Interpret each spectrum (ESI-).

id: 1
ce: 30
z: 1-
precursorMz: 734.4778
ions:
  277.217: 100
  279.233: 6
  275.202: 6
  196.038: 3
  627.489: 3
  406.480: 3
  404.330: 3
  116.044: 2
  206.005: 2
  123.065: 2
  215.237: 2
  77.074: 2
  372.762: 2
Level 3: PE 18:3_18:3 | C41H70NO8P | [M-H]-. Elutes at 566 s.
Annotated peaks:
  m/z 275.202 C18H27O2-
  m/z 277.217 C18H29O2-
  m/z 279.233 C18H31O2-

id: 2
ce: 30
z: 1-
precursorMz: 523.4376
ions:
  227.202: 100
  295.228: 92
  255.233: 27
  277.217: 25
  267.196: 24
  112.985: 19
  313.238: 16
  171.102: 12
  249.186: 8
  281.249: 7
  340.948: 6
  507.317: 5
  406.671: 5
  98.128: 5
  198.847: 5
Tentative composition C32H59O5-. Elutes at 566 s.
Annotated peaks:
  m/z 171.102 C9H15O3-
  m/z 227.202 C14H27O2-
  m/z 249.186 C16H25O2-
  m/z 255.233 C16H31O2-
  m/z 267.196 C16H27O3-
  m/z 277.217 C18H29O2-
  m/z 281.249 C18H33O2-
  m/z 295.228 C18H31O3-
  m/z 313.238 C18H33O4-

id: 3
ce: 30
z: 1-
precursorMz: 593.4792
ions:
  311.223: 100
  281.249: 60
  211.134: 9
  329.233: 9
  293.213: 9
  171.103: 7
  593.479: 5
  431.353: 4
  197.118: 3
The ion is C36H65O6-. Likely class: Fatty Acyls. Elutes at 567 s.
Annotated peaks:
  m/z 171.103 C9H15O3-
  m/z 211.134 C12H19O3-
  m/z 281.249 C18H33O2-
  m/z 293.213 C18H29O3-
  m/z 311.223 C18H31O4-
  m/z 329.233 C18H33O5-
  m/z 593.479 precursor

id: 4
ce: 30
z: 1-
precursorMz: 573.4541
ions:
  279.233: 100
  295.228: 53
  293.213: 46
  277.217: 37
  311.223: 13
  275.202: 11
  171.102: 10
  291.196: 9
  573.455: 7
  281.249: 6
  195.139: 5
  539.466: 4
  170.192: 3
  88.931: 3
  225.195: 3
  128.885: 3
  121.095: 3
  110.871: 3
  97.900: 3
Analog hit: *OC(C=CCCCCCC)CCCCCCC(=O)O with * = one 18:2 acyl chain | [M-H]- | delta +42.0106 | +C2H2O. Formula C36H62O5, [M-H]-. The scaffold is a hypothesis. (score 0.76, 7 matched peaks). Elutes at 567 s.
Annotated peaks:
  m/z 275.202 C18H27O2-
  m/z 277.217 C18H29O2-
  m/z 279.233 C18H31O2-
  m/z 291.196 C18H27O3-
  m/z 293.213 C18H29O3-
  m/z 295.228 C18H31O3-
  m/z 311.223 C18H31O4-
  m/z 573.455 precursor

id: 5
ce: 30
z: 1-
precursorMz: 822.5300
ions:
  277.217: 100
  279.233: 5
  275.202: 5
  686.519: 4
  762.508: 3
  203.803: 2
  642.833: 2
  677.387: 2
Level 3: PC 18:3_18:3 | C44H76NO8P | [M+HCOO]-. Double-bond positions are not determined. Elutes at 568 s.
Annotated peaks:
  m/z 275.202 C18H27O2-
  m/z 277.217 C18H29O2-
  m/z 279.233 C18H31O2-

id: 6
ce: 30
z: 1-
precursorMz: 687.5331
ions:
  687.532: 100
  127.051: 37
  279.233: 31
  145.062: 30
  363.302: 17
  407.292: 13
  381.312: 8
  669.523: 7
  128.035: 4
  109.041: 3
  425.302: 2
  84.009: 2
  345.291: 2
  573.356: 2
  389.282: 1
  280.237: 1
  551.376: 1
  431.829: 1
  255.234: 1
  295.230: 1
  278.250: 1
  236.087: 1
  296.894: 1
The ion is C41H71N2O6-. Elutes at 568 s.
Annotated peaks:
  m/z 84.009 C3H2NO2-
  m/z 109.041 C5H5N2O-
  m/z 127.051 C5H7N2O2-
  m/z 128.035 C5H6NO3-
  m/z 145.062 C5H9N2O3-
  m/z 279.233 C18H31O2-
  m/z 345.291 C22H37N2O-
  m/z 363.302 C22H39N2O2-
  m/z 381.312 C22H41N2O3-
  m/z 407.292 C23H39N2O4-
  m/z 425.302 C23H41N2O5-
  m/z 669.523 C41H69N2O5-
  m/z 687.532 precursor

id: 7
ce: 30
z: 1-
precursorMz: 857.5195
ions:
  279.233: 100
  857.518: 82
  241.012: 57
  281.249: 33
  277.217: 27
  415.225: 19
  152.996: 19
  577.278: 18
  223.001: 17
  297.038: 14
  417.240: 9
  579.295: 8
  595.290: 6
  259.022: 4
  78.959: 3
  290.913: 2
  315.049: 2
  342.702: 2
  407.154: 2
Lipid: PI 18:2_18:2 (C45H79O13P, [M-H]-). Elutes at 569 s.
Annotated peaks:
  m/z 152.996 C3H6O5P-
  m/z 223.001 C6H8O7P-
  m/z 241.012 C6H10O8P-
  m/z 259.022 C6H12O9P-
  m/z 277.217 C18H29O2-
  m/z 279.233 C18H31O2-
  m/z 281.249 C18H33O2-
  m/z 297.038 C9H14O9P-
  m/z 415.225 C21H36O6P-
  m/z 417.240 C21H38O6P-
  m/z 577.278 C27H46O11P-
  m/z 579.295 C27H48O11P-
  m/z 595.290 C27H48O12P-
  m/z 857.518 precursor

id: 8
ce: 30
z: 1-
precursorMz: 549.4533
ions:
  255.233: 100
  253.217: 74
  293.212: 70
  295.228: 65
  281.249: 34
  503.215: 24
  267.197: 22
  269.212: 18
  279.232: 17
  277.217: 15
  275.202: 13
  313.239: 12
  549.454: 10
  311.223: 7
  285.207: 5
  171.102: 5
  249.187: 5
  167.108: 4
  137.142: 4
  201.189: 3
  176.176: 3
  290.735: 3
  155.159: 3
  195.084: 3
C34H61O5-; most likely C34H62O5 as [M-H]-. No structure assigned. Likely class: Fatty Acyls. Elutes at 569 s.
Ranked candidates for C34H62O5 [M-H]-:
  CCCCCCCC(CCCCCCCC(=O)O)OC(=O)CCCCCCCC=CCC=CCCCCCO (in silico), p=0.06
  CCCCCC=CCC(O)C(CCCCCCCC(=O)O)OC(=O)CCCCCCCC=CCCCCCC (in silico), p=0.05
  not listed, p=0.89
Annotated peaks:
  m/z 167.108 C10H15O2-
  m/z 171.102 C9H15O3-
  m/z 249.187 C16H25O2-
  m/z 253.217 C16H29O2-
  m/z 255.233 C16H31O2-
  m/z 267.197 C16H27O3-
  m/z 269.212 C16H29O3-
  m/z 275.202 C18H27O2-
  m/z 277.217 C18H29O2-
  m/z 279.232 C18H31O2-
  m/z 281.249 C18H33O2-
  m/z 285.207 C16H29O4-
  m/z 293.212 C18H29O3-
  m/z 295.228 C18H31O3-
  m/z 311.223 C18H31O4-
  m/z 313.239 C18H33O4-
  m/z 549.454 precursor

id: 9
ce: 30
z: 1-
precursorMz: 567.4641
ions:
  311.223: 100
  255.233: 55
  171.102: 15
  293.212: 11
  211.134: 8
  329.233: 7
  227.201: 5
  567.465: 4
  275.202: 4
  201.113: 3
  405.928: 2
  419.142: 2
The ion is C34H63O6-. Elutes at 570 s.
Annotated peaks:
  m/z 171.102 C9H15O3-
  m/z 211.134 C12H19O3-
  m/z 227.201 C14H27O2-
  m/z 255.233 C16H31O2-
  m/z 293.212 C18H29O3-
  m/z 311.223 C18H31O4-
  m/z 329.233 C18H33O5-
  m/z 567.465 precursor

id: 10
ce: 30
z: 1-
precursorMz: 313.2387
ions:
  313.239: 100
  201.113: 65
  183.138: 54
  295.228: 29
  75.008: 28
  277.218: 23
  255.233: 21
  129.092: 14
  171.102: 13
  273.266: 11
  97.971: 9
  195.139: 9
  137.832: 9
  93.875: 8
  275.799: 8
The ion is C18H33O4-. Likely class: Fatty Acyls. Possibly formed in the source. Elutes at 570 s.
Annotated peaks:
  m/z 75.008 C2H3O3-
  m/z 129.092 C7H13O2-
  m/z 171.102 C9H15O3-
  m/z 183.138 C11H19O2-
  m/z 195.139 C12H19O2-
  m/z 201.113 C10H17O4-
  m/z 255.233 C16H31O2-
  m/z 277.218 C18H29O2-
  m/z 295.228 C18H31O3-
  m/z 313.239 precursor

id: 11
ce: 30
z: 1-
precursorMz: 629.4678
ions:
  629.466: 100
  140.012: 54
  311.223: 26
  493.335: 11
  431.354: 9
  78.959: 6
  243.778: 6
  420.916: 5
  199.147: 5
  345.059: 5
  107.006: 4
C34H66N2O6P-; most likely C34H67N2O6P as [M-H]-. No structure assigned. Likely class: Organic phosphoric acids and derivatives. Elutes at 570 s.
Annotated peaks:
  m/z 78.959 O3P-
  m/z 140.012 C2H7NO4P-
  m/z 431.354 C28H47O3-
  m/z 629.466 precursor

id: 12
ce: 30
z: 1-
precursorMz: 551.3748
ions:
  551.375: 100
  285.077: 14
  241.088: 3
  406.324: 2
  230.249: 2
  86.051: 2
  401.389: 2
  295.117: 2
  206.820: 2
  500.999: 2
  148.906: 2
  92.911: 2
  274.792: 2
Unassigned. Elutes at 571 s.

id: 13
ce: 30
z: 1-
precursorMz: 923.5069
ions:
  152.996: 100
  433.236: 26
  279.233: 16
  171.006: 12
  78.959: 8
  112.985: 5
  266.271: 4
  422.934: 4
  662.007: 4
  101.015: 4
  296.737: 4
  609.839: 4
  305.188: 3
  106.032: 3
[M-H]- of C45H82O15P2: DLCL 36:4, CCCCCC=CC=CCCCCCCCCC(=O)OCC(O)COP(=O)(O)OCC(O)COP(=O)(O)OCC(O)COC(=O)CCCCCCCCC=CC=CCCCCC, or an isomer much like it. Likely class: Glycerophospholipids. Elutes at 571 s.
Ranked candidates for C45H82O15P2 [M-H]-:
  DLCL 36:4, CCCCCC=CC=CCCCCCCCCC(=O)OCC(O)COP(=O)(O)OCC(O)COP(=O)(O)OCC(O)COC(=O)CCCCCCCCC=CC=CCCCCC, p=0.41
  not listed, p=0.59
Annotated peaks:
  m/z 78.959 O3P-
  m/z 152.996 C3H6O5P-
  m/z 171.006 C3H8O6P-
  m/z 279.233 C18H31O2-

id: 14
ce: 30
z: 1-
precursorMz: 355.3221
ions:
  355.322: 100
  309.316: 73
The ion is C22H43O3-. Elutes at 571 s.
Annotated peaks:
  m/z 309.316 C21H41O-
  m/z 355.322 precursor

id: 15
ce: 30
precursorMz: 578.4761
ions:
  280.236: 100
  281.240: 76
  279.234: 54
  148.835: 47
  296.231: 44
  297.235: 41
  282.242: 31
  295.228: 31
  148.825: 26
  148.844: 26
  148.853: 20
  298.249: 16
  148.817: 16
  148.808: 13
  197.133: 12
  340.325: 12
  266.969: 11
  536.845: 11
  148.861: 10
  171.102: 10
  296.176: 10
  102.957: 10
No annotation. Elutes at 572 s.

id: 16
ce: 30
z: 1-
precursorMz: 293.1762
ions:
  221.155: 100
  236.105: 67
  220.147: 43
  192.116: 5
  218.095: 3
Formula only (level 4): ion C17H25O4-; adduct uncertain. Elutes at 573 s.
Annotated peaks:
  m/z 220.147 C14H20O2-•
  m/z 221.155 C14H21O2-
  m/z 236.105 C13H16O4-•

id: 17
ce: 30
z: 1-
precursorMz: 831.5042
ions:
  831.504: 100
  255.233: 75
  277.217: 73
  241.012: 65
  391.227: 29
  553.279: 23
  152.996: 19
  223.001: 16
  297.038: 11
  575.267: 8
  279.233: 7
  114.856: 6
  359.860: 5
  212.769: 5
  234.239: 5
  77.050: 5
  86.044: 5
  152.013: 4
Fragments are those of a phosphatidylinositol. Mass fits PI 16:0_18:3, C43H77O13P, as [M-H]-. Elutes at 573 s.
Annotated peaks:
  m/z 152.996 C3H6O5P-
  m/z 223.001 C6H8O7P-
  m/z 241.012 C6H10O8P-
  m/z 255.233 C16H31O2-
  m/z 277.217 C18H29O2-
  m/z 279.233 C18H31O2-
  m/z 297.038 C9H14O9P-
  m/z 553.279 C25H46O11P-
  m/z 831.504 precursor

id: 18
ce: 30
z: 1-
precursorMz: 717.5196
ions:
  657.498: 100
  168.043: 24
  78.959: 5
The ion is C38H74N2O8P-. Elutes at 574 s.
Annotated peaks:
  m/z 78.959 O3P-
  m/z 168.043 C4H11NO4P-
  m/z 657.498 C36H70N2O6P-

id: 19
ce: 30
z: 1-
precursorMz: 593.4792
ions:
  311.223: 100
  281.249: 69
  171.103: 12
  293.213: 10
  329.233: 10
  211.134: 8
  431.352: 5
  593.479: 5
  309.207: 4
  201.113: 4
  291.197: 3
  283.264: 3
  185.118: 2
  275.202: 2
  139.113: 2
The ion is C36H65O6-. Likely class: Fatty Acyls. Elutes at 574 s.
Annotated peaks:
  m/z 171.103 C9H15O3-
  m/z 211.134 C12H19O3-
  m/z 281.249 C18H33O2-
  m/z 293.213 C18H29O3-
  m/z 311.223 C18H31O4-
  m/z 329.233 C18H33O5-
  m/z 431.352 C28H47O3-
  m/z 593.479 precursor

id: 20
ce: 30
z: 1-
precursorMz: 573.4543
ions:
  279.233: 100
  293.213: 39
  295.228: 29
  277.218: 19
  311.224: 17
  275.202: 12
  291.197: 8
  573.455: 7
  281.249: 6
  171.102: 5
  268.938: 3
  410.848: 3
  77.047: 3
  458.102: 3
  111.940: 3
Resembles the [M-H]- spectrum of *OC(C=CCCCCCC)CCCCCCC(=O)O with * = one 18:2 acyl chain (m/z 531.4419); the precursor differs by +C2H2O. Ion C36H61O5-, neutral C36H62O5. The formula is firmer than the structure. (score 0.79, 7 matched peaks). Elutes at 575 s.
Annotated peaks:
  m/z 275.202 C18H27O2-
  m/z 277.218 C18H29O2-
  m/z 279.233 C18H31O2-
  m/z 291.197 C18H27O3-
  m/z 293.213 C18H29O3-
  m/z 295.228 C18H31O3-
  m/z 311.224 C18H31O4-
  m/z 573.455 precursor

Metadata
Organism: Helicoverpa armigera
MS platform: Thermo Fusion Tribrid Orbitrap
Method: negative mode
Material: whole larvae
Treatment: artificial diet (control)
Medium: artificial diet
Time: mid response (12-24 h)
Sample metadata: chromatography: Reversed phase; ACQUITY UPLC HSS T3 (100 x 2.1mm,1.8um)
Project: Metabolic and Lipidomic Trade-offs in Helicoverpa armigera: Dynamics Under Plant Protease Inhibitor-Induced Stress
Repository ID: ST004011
